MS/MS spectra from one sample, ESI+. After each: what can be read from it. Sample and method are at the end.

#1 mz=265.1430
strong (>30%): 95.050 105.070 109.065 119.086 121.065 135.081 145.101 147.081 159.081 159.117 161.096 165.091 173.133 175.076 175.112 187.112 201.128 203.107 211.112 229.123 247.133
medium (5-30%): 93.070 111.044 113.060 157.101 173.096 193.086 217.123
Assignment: Peaks explained: 175.076 C11H11O2+, 135.081 C9H11O+. Composition C15H21O4+; not identified further. Confidence 1.00. Eluted at 593 s.

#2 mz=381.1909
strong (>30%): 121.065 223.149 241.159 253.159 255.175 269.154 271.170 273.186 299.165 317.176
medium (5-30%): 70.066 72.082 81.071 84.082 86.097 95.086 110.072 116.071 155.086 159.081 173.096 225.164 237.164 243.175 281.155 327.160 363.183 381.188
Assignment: Peaks explained: 299.165 C19H23O3+, 271.170 C18H23O2+. Formula C20H28O7 ([M+H]+), rings plus double bonds: 7. No structure assigned. Eluted at 594 s.

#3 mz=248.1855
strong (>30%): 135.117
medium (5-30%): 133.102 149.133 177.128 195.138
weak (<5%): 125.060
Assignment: Composition C12H26NO4+; not identified further. Confidence 0.99. Eluted at 598 s.

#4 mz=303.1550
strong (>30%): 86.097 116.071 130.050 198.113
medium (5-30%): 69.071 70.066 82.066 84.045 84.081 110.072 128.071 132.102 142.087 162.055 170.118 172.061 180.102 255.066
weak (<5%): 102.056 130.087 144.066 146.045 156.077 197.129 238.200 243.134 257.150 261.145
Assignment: Main product ions: 130.050 C5H8NO3+, 86.097 C5H12N+. Likely formula C13H22N2O6 ([M+H]+, ion C13H23N2O6+). Class: Carboxylic acids and derivatives. Confidence 0.94. Eluted at 592 s.
Chance of each structure for C13H22N2O6 [M+H]+: CC(=O)NC(CCC(=O)NC(CC(C)C)C(=O)O)C(=O)O (in silico): 0.19; something else: 0.81

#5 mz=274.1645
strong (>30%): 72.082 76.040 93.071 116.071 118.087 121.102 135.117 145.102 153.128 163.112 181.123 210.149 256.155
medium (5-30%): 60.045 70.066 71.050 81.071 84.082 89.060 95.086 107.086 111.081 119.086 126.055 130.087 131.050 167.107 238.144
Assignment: Best ion formula, uncertain: C13H24NO5+. Confidence 0.74. Eluted at 595 s.

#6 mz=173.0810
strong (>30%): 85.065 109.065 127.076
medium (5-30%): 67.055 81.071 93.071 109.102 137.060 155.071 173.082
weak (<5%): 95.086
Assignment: Composition C8H13O4+; not identified further. May be an in-source fragment. Confidence 1.00. Eluted at 596 s.

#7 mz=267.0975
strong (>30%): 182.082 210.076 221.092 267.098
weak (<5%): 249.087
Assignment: Likely formula C12H14N2O5 ([M+H]+, ion C12H15N2O5+). Class: Carboxylic acids and derivatives. Confidence 0.94. Eluted at 599 s.
Chance of each structure for C12H14N2O5 [M+H]+: O=C(O)CCCc1ccc(C(=O)NCC(=O)O)nc1 (in silico): 0.19; something else: 0.81

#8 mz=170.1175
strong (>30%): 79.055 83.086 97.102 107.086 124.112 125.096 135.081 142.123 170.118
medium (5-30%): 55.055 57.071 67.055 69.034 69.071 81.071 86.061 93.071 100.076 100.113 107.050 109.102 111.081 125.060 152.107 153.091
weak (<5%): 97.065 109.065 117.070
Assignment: Assigned ions: 135.081 C9H11O+, 125.096 C8H13O+, 124.112 C8H14N+, 107.086 C8H11+, 97.102 C7H13+, 83.086 C6H11+. Composition C9H16NO2+; not identified further. Confidence 1.00. Eluted at 599 s.

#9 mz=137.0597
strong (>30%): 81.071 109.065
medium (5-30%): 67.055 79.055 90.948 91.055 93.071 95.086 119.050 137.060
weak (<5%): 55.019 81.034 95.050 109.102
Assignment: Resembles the [M+H]+ spectrum of 4-Methylcatechol (Cc1ccc(O)c(O)c1, m/z 125.0597); the precursor differs by +C. So [M+H]+ of C8H8O2. The link is tentative. Eluted at 602 s.

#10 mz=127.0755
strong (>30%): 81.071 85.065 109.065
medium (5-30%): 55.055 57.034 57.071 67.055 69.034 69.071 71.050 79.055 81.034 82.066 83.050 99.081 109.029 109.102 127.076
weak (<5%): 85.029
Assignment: Main product ions: 109.065 C7H9O+, 85.065 C5H9O+, 81.071 C6H9+, 67.055 C5H7+. Composition C7H11O2+; not identified further. Confidence 1.00. Co-elutes with scan 6, which gives this ion as a fragment: possibly formed in the source. Eluted at 596 s.

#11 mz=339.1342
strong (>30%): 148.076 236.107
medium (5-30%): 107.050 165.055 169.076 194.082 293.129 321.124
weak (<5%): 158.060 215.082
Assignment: Likely formula C19H18N2O4 ([M+H]+, ion C19H19N2O4+). Class: Carboxylic acids and derivatives. Confidence 0.87. Eluted at 595 s.
Chance of each structure for C19H18N2O4 [M+H]+: O=C(CNC(Cc1ccc(O)cc1)C(=O)O)c1c[nH]c2ccccc12 (in silico): 0.11; something else: 0.89

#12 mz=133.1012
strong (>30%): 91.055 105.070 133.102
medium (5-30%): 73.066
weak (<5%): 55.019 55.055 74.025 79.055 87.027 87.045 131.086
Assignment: Composition C10H13+; not identified further. Confidence 1.00. Eluted at 600 s.

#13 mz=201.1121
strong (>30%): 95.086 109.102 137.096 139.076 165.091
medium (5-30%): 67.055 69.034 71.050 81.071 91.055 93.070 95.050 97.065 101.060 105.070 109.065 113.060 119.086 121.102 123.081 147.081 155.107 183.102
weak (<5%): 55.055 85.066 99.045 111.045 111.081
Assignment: Composition C10H17O4+; not identified further. Confidence 1.00. Eluted at 601 s.

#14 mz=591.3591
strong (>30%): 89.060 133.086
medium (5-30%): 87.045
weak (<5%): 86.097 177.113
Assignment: Formula C26H54O14, ion [M+H]+. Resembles HO-PEG13-OH (OCCOCCOCCOCCOCCOCCOCCOCCOCCOCCOCCOCCOCCO) but not peak for peak; possibly an isomer. Eluted at 599 s.

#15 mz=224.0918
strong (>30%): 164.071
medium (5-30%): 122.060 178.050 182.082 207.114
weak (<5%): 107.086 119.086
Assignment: Fragments: 182.082 C9H12NO3+, 164.071 C9H10NO2+. Likely formula C11H13NO4 ([M+H]+, ion C11H14NO4+). Class: Phenylpropanoic acids. Confidence 0.91. Eluted at 593 s.
Chance of each structure for C11H13NO4 [M+H]+: 3-(3-acetamido-4-hydroxyphenyl)propanoic acid, CC(=O)Nc1cc(CCC(=O)O)ccc1O: 0.25; something else: 0.75

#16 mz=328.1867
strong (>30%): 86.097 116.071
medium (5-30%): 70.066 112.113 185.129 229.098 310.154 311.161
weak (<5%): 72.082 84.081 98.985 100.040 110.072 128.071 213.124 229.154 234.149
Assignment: Likely formula C15H25N3O5 ([M+H]+, ion C15H26N3O5+). Confidence 0.91. Eluted at 597 s.

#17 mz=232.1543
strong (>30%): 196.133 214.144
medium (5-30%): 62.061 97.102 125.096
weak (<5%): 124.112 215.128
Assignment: Composition C11H22NO4+; not identified further. Class: Hydroxy acids and derivatives. Confidence 1.00. Eluted at 593 s.

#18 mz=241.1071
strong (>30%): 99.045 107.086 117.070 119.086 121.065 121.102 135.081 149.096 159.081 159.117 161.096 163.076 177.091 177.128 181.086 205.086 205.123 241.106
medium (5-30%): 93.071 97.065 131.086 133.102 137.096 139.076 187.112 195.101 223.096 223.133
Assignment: Peaks explained: 181.086 C10H13O3+, 177.091 C11H13O2+, 163.076 C10H11O2+, 161.096 C11H13O+, 135.081 C9H11O+, 99.045 C5H7O2+. Composition C12H17O5+; not identified further. Confidence 0.99. Eluted at 601 s.

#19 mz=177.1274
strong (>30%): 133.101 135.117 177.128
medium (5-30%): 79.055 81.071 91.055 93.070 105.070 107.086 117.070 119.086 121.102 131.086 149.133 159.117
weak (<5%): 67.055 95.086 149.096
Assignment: Composition C12H17O+; not identified further. Confidence 1.00. Eluted at 598 s.

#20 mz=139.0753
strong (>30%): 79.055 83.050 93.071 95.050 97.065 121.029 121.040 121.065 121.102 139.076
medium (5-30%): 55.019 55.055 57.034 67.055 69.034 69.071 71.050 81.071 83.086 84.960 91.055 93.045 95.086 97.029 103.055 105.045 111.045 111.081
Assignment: Fragment formulas: 121.065 C8H9O+, 97.065 C6H9O+, 95.050 C6H7O+, 93.071 C7H9+, 83.050 C5H7O+, 79.055 C6H7+. Composition C8H11O2+; not identified further. Confidence 1.00. Eluted at 601 s.

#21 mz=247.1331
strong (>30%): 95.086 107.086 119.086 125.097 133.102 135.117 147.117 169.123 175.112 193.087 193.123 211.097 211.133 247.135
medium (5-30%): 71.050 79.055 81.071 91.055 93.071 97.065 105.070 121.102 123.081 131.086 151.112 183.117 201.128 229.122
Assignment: Composition C15H19O3+; not identified further. Confidence 0.98. Eluted at 596 s.

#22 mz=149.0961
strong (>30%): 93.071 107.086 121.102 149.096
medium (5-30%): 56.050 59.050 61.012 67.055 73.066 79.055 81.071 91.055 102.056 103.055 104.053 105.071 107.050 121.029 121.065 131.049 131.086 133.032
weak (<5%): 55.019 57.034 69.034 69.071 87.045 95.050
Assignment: Composition C10H13O+; not identified further. May be an in-source fragment. Confidence 1.00. Possibly an in-source product of scan 18. Eluted at 602 s.

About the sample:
Source: Mus musculus
Instrument: Q-Exactive
Study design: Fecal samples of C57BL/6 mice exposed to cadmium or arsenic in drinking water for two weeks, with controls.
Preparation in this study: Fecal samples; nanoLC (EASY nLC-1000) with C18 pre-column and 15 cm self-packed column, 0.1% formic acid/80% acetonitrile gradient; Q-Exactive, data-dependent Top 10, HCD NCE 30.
Sample: method: nanoLC Q-Exactive positive DDA; time: 2 weeks exposure; medium: drinking water; material: feces; strain: C57BL/6
Data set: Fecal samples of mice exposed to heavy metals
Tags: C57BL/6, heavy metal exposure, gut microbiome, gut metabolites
